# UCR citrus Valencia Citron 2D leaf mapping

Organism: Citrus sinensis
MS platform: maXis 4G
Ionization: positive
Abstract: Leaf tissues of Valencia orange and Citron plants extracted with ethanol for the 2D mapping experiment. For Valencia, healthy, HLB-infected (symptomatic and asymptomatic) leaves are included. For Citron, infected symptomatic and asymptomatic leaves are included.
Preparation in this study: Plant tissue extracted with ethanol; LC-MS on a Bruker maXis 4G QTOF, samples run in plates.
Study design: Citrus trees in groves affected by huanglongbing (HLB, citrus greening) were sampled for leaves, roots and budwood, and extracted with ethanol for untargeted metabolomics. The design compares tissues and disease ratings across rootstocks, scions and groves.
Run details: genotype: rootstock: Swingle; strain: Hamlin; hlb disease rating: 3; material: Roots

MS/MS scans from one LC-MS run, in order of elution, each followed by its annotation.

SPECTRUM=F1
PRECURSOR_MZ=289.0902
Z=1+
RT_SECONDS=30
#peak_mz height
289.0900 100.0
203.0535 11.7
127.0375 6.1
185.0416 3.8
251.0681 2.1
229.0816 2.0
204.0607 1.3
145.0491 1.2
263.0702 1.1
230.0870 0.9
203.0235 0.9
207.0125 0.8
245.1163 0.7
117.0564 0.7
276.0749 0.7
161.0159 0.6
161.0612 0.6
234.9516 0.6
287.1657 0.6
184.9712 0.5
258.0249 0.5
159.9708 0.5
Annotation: C10H18NaO8+; most likely C10H18O8 as [M+Na]+. No structure assigned.
Peak assignments: 127.0375 = C4H8NaO3+; 145.0491 = C6H9O4+; 185.0416 = C6H10NaO5+; 203.0535 = C6H12NaO6+ (C4H6O2 lost); 207.0125 = C4H8NaO8+ (C6H10 lost); 289.0900 = C10H18NaO8+ (precursor)
Possible structures for C10H18O8 [M+Na]+ (probability): CC(C)(OC1OC(CO)C(O)C(O)C1O)C(=O)O, p=50%; something else, p=50%

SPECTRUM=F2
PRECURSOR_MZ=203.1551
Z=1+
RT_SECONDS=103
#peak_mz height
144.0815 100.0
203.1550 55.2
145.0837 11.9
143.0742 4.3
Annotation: The ion is C13H19N2+.
Peak assignments: 144.0815 = C10H10N+ (C3H9N lost); 203.1550 = C13H19N2+ (precursor)
Possible structures for C13H19N2 [M]+ (probability): N,N,N-trimethyltryptamine, C[N+](C)(C)CCc1c[nH]c2ccccc12, p=30%; something else, p=70%

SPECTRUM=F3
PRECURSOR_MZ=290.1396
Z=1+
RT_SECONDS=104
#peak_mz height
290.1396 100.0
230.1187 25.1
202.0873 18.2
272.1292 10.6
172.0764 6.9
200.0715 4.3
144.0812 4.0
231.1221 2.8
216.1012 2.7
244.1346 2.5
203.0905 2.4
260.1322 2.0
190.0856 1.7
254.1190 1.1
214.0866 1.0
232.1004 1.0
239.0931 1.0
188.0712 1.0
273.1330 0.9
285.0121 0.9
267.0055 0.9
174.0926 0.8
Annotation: C16H20NO4+; most likely C16H19NO4 as [M+H]+. No structure assigned. Likely class: Quinolines and derivatives.
Peak assignments: 144.0812 = C10H10N+; 172.0764 = C11H10NO+; 200.0715 = C12H10NO2+ (C4H10O2 lost); 202.0873 = C12H12NO2+ (C4H8O2 lost); 214.0866 = C13H12NO2+ (C3H8O2 lost); 230.1187 = C14H16NO2+ (C2H4O2 lost); 244.1346 = C15H18NO2+ (CH2O2 lost); 254.1190 = C16H16NO2+ (2 H2O lost); 272.1292 = C16H18NO3+ (H2O lost); 290.1396 = C16H20NO4+ (precursor)

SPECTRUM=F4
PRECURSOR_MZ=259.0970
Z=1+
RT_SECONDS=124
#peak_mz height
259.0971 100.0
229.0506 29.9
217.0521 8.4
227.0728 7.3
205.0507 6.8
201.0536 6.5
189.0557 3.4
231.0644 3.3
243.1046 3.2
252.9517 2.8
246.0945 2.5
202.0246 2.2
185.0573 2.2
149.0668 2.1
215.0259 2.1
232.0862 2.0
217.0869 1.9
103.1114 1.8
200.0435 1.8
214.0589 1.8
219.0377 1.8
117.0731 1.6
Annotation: The ion is C15H15O4+.
Peak assignments: 189.0557 = C11H9O3+ (C4H6O lost); 205.0507 = C11H9O4+ (C4H6 lost); 217.0869 = C13H13O3+ (C2H2O lost); 229.0506 = C13H9O4+ (C2H6 lost); 259.0971 = C15H15O4+ (precursor)
Possible structures for C15H14O4 [M+H]+ (probability): 5-Methoxyseselin, COc1cc2c(c3oc(=O)ccc13)C=CC(C)(C)O2, p=16%; Alloxanthoxyletin, COc1cc2oc(=O)ccc2c2c1C=CC(C)(C)O2, p=12%; 4-methoxy-8,8-dimethylpyrano[2,3-f]chromen-2-one, COc1cc(=O)oc2c3c(ccc12)OC(C)(C)C=C3, p=11%; 5-methoxy-2,2-dimethylpyrano[3,2-h]chromen-9-one, COc1cc2ccc(=O)oc2c2c1C=CC(C)(C)O2, p=8%; Xanthoxyletin, COc1c2c(cc3oc(=O)ccc13)OC(C)(C)C=C2, p=8%; something else, p=45%

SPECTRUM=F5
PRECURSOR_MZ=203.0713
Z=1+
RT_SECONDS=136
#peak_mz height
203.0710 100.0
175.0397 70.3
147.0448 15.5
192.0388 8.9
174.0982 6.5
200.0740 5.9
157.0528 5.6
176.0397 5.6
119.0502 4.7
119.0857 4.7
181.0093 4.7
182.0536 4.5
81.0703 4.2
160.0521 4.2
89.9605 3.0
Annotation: C12H11O3+; most likely C12H10O3 as [M+H]+. No structure assigned.
Peak assignments: 119.0502 = C8H7O+ (C4H4O2 lost); 119.0857 = C9H11+ (C3O3 lost); 147.0448 = C9H7O2+ (C3H4O lost); 175.0397 = C10H7O3+ (C2H4 lost); 203.0710 = C12H11O3+ (precursor)
Possible structures for C12H10O3 [M+H]+ (probability): 7-hydroxy-8-prop-2-enylchromen-2-one, C=CCc1c(O)ccc2ccc(=O)oc12, p=34%; 8-methyl-8,9-dihydrofuro[2,3-h]chromen-2-one, CC1Cc2c(ccc3ccc(=O)oc23)O1, p=7%; 6-hydroxy-5-prop-2-enylchromen-4-one, C=CCc1c(O)ccc2occc(=O)c12, p=5%; 6-hydroxy-5-prop-2-enylchromen-2-one, C=CCc1c(O)ccc2oc(=O)ccc12, p=4%; 7-allyloxycoumarin, C=CCOc1ccc2ccc(=O)oc2c1, p=4%; something else, p=46%

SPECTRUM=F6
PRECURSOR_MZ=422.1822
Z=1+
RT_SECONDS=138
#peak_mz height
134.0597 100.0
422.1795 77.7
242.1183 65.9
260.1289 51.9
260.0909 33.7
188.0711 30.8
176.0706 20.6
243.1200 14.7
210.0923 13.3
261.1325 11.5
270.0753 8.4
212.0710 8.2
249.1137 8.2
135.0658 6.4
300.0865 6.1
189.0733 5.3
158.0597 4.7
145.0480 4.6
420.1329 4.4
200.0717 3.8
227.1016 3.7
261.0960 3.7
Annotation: C21H28NO8+; most likely C21H27NO8 as [M+H]+. No structure assigned. Likely class: Quinolines and derivatives.
Peak assignments: 134.0597 = C8H8NO+; 158.0597 = C10H8NO+; 176.0706 = C10H10NO2+; 188.0711 = C11H10NO2+; 210.0923 = C14H12NO+; 212.0710 = C13H10NO2+; 242.1183 = C15H16NO2+; 249.1137 = C14H17O4+; 260.1289 = C15H18NO3+; 422.1795 = C21H28NO8+ (precursor)

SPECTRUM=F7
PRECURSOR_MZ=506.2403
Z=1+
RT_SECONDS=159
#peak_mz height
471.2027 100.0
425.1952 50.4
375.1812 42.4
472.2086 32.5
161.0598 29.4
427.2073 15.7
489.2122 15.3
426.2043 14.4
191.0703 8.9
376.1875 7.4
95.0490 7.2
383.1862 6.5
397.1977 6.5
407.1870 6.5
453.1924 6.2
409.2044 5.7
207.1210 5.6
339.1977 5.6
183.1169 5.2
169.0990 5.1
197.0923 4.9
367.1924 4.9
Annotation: C26H36NO9+; most likely C26H32O9 as [M+NH4]+. No structure assigned.
Peak assignments: 95.0490 = C6H7O+; 161.0598 = C10H9O2+; 183.1169 = C14H15+; 191.0703 = C11H11O3+; 367.1924 = C23H27O4+; 375.1812 = C21H27O6+; 383.1862 = C23H27O5+; 407.1870 = C25H27O5+ (CH9NO4 lost); 426.2043 = C25H30O6+•; 453.1924 = C26H29O7+ (2 H2O + NH3 lost); 471.2027 = C26H31O8+ (H2O + NH3 lost); 489.2122 = C26H33O9+ (NH3 lost)
Possible structures for C26H32O9 [M+NH4]+ (probability): Limonoate A-ring-lactone, CC1(C)OC2CC(=O)OCC23C1CC(=O)C1(C)C3CCC(C)(C(O)c2ccoc2)C12OC2C(=O)O, p=7%; CC1(C)OC(=O)CC(O)C2(C)C1CC(=O)C1(C)C2C(O)CC2(C)C(c3ccoc3)OC(=O)C3OC321, p=4%; something else, p=89%

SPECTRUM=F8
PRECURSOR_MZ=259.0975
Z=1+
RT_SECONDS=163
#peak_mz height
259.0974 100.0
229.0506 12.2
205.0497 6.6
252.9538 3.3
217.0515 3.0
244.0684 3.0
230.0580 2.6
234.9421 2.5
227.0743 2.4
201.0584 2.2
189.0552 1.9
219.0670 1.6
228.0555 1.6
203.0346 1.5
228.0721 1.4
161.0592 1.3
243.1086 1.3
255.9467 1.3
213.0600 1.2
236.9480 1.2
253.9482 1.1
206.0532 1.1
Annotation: The ion is C15H15O4+.
Peak assignments: 161.0592 = C10H9O2+ (C5H6O2 lost); 189.0552 = C11H9O3+ (C4H6O lost); 203.0346 = C11H7O4+ (C4H8 lost); 205.0497 = C11H9O4+ (C4H6 lost); 229.0506 = C13H9O4+ (C2H6 lost); 230.0580 = C13H10O4+•; 259.0974 = C15H15O4+ (precursor)
Possible structures for C15H14O4 [M+H]+ (probability): Alloxanthoxyletin, COc1cc2oc(=O)ccc2c2c1C=CC(C)(C)O2, p=4%; 5-Methoxyseselin, COc1cc2c(c3oc(=O)ccc13)C=CC(C)(C)O2, p=4%; 4-methoxy-8,8-dimethylpyrano[2,3-f]chromen-2-one, COc1cc(=O)oc2c3c(ccc12)OC(C)(C)C=C3, p=4%; something else, p=88%

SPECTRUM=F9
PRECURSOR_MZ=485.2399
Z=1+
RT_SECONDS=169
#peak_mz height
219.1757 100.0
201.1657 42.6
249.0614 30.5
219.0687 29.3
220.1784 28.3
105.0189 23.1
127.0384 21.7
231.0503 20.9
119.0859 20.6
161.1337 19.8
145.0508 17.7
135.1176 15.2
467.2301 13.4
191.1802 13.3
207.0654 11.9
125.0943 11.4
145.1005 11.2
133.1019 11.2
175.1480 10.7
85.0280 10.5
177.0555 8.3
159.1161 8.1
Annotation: The ion is C24H37O10+. Likely class: Prenol lipids.
Peak assignments: 85.0280 = C4H5O2+; 105.0189 = C3H5O4+; 119.0859 = C9H11+; 127.0384 = C6H7O3+; 133.1019 = C10H13+; 135.1176 = C10H15+; 145.0508 = C6H9O4+; 161.1337 = C12H17+; 175.1480 = C13H19+; 177.0555 = C10H9O3+; 191.1802 = C14H23+; 207.0654 = C11H11O4+; 219.1757 = C15H23O+; 231.0503 = C9H11O7+; 249.0614 = C9H13O8+; 467.2301 = C24H35O9+ (H2O lost)

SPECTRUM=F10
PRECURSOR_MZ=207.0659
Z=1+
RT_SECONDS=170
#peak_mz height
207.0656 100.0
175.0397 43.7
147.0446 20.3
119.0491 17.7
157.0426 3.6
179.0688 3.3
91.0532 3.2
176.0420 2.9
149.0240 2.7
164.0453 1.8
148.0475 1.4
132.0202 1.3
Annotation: The ion is C11H11O4+. Likely class: Cinnamic acids and derivatives.
Peak assignments: 119.0491 = C8H7O+ (C3H4O3 lost); 147.0446 = C9H7O2+ (C2H4O2 lost); 149.0240 = C8H5O3+ (C3H6O lost); 175.0397 = C10H7O3+ (CH4O lost); 207.0656 = C11H11O4+ (precursor)

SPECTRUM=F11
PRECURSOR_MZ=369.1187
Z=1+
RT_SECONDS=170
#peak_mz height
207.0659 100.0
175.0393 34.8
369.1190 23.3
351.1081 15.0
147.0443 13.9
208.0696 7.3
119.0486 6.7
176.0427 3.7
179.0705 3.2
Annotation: The ion is C17H21O9+. Likely class: Cinnamic acids and derivatives.
Peak assignments: 119.0486 = C8H7O+; 147.0443 = C9H7O2+; 175.0393 = C10H7O3+; 207.0659 = C11H11O4+; 351.1081 = C17H19O8+ (H2O lost); 369.1190 = C17H21O9+ (precursor)

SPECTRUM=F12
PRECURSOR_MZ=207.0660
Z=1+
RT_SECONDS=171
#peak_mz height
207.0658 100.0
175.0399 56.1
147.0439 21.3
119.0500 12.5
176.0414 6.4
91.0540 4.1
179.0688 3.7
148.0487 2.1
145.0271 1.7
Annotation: The ion is C11H11O4+.
Peak assignments: 91.0540 = C7H7+; 119.0500 = C8H7O+ (C3H4O3 lost); 147.0439 = C9H7O2+ (C2H4O2 lost); 175.0399 = C10H7O3+ (CH4O lost); 207.0658 = C11H11O4+ (precursor)

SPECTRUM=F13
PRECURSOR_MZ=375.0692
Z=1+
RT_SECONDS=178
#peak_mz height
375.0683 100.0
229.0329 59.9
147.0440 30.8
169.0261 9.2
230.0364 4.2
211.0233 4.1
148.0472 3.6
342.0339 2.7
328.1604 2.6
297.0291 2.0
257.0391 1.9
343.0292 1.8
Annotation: C16H16NaO9+; most likely C16H16O9 as [M+Na]+. No structure assigned.
Peak assignments: 147.0440 = C9H7O2+; 169.0261 = C9H6NaO2+; 211.0233 = C9H7O6+; 229.0329 = C7H10NaO7+; 375.0683 = C16H16NaO9+ (precursor)
Possible structures for C16H16O9 [M+Na]+ (probability): COC(=O)C(CC(=O)O)C(OC(=O)C=Cc1ccc(O)cc1)C(=O)O (in silico), p=10%; COC(=O)CC(C(=O)O)C(OC(=O)C=Cc1ccc(O)cc1)C(=O)O, p=9%; something else, p=81%

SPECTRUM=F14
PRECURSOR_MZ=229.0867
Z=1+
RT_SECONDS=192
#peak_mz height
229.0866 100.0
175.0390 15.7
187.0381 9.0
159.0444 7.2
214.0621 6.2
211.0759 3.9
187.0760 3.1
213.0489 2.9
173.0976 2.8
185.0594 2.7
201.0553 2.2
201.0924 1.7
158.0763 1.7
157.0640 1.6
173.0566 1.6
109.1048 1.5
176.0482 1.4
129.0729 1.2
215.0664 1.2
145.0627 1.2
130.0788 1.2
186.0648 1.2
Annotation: C14H13O3+; most likely C14H12O3 as [M+H]+. No structure assigned.
Peak assignments: 159.0444 = C10H7O2+ (C4H6O lost); 175.0390 = C10H7O3+ (C4H6 lost); 185.0594 = C12H9O2+ (C2H4O lost); 187.0760 = C12H11O2+ (C2H2O lost); 201.0553 = C12H9O3+ (C2H4 lost); 201.0924 = C13H13O2+ (CO lost); 211.0759 = C14H11O2+ (H2O lost); 214.0621 = C13H10O3+•; 229.0866 = C14H13O3+ (precursor)
Possible structures for C14H12O3 [M+H]+ (probability): Seselin, CC1(C)C=Cc2c(ccc3ccc(=O)oc23)O1, p=18%; Xanthyletin, CC1(C)C=Cc2cc3ccc(=O)oc3cc2O1, p=11%; something else, p=71%

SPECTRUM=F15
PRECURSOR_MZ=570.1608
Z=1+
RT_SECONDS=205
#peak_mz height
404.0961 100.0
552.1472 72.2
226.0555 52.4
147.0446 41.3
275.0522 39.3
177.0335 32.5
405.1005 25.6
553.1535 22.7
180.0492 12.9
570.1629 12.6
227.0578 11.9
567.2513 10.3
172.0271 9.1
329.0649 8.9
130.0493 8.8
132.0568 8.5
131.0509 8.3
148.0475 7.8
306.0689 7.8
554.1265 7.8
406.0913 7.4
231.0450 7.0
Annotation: C25H23ClF2N9O3+ fits the precursor and fragments; [M+H]+ of C25H22ClF2N9O3. Structure not assigned.
Peak assignments: 130.0493 = C5H8NO3+; 131.0509 = C6H8FO2+; 180.0492 = C9H6F2N2+•; 552.1472 = C25H21ClF2N9O2+ (H2O lost); 554.1265 = C24H19ClF2N9O3+ (CH4 lost); 570.1629 = C25H23ClF2N9O3+ (precursor)

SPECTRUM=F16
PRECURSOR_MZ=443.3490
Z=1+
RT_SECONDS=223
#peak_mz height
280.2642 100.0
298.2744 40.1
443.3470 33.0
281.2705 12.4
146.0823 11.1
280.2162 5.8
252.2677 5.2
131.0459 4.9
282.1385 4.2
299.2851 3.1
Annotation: C24H47N2O5+; most likely C24H46N2O5 as [M+H]+. No structure assigned.
Peak assignments: 131.0459 = C4H7N2O3+; 146.0823 = C6H12NO3+; 280.2642 = C18H34NO+; 298.2744 = C18H36NO2+; 443.3470 = C24H47N2O5+ (precursor)
Possible structures for C24H46N2O5 [M+H]+ (probability): CCC1CCCC(C)CCC(OC2OC(C)C(O)C(N)C2O)C(CC)CCCNC1=O, p=46%; CCC1CCCC(CC)C(=O)NCCCC(C)C(OC2OC(C)C(O)C(N)C2O)CC1, p=13%; CCC1CCCC(C)C(=O)NCCCC(CC)C(OC2OC(C)C(O)C(N)C2O)CC1, p=6%; something else, p=35%

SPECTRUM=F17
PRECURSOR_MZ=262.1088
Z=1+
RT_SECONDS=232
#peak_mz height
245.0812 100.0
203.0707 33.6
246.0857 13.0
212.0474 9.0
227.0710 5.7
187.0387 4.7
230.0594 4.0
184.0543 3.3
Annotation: The ion is C14H16NO4+.
Peak assignments: 187.0387 = C11H7O3+ (C3H9NO lost); 203.0707 = C12H11O3+ (C2H5NO lost); 227.0710 = C14H11O3+ (H2O + NH3 lost); 245.0812 = C14H13O4+ (NH3 lost)

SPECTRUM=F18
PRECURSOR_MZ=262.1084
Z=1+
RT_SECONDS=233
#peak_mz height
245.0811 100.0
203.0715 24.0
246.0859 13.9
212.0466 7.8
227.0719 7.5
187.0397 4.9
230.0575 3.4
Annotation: The ion is C14H16NO4+.
Peak assignments: 187.0397 = C11H7O3+ (C3H9NO lost); 203.0715 = C12H11O3+ (C2H5NO lost); 245.0811 = C14H13O4+ (NH3 lost)

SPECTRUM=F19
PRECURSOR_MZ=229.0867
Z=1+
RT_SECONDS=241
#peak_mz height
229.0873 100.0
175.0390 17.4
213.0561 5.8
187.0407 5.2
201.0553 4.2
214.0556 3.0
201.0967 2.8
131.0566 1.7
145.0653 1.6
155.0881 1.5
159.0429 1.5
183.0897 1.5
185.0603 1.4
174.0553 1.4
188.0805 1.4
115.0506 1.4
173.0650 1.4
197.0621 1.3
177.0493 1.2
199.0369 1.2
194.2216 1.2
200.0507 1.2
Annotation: The ion is C14H13O3+. Likely class: Coumarins and derivatives.
Peak assignments: 145.0653 = C10H9O+ (C4H4O2 lost); 175.0390 = C10H7O3+ (C4H6 lost); 185.0603 = C12H9O2+ (C2H4O lost); 201.0553 = C12H9O3+ (C2H4 lost); 213.0561 = C13H9O3+ (CH4 lost); 229.0873 = C14H13O3+ (precursor)
Possible structures (probability): Marmesin, CC(C)(O)C1Cc2cc3ccc(=O)oc3cc2O1 as [M+H-H2O]+, p=11%; angenomalin, C=C(C)C1Cc2c(ccc3ccc(=O)oc23)O1 as [M+H]+, p=5%; something else, p=84%

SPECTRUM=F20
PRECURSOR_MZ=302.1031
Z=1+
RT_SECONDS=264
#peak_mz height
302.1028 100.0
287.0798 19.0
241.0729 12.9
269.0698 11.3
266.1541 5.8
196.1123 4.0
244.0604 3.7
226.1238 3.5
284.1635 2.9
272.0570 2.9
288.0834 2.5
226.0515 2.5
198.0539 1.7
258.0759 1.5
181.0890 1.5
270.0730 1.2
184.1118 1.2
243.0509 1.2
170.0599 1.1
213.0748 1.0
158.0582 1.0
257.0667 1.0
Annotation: C16H16NO5+; most likely C16H15NO5 as [M+H]+. No structure assigned.
Peak assignments: 170.0599 = C11H8NO+; 184.1118 = C13H14N+; 196.1123 = C14H14N+; 244.0604 = C13H10NO4+ (C3H6O lost); 258.0759 = C14H12NO4+ (C2H4O lost); 269.0698 = C15H11NO4+•; 287.0798 = C15H13NO5+•; 302.1028 = C16H16NO5+ (precursor)
Possible structures for C16H15NO5 [M+H]+ (probability): Citpressine I, COc1cc(O)c2c(=O)c3ccc(O)c(OC)c3n(C)c2c1, p=4%; 1,3-dihydroxy-2,4-dimethoxy-10-methylacridin-9-one, COc1c(O)c(OC)c2c(c1O)c(=O)c1ccccc1n2C, p=3%; grandisine I, COc1cc(O)c2c(=O)c3ccc(OC)c(O)c3n(C)c2c1, p=3%; something else, p=90%
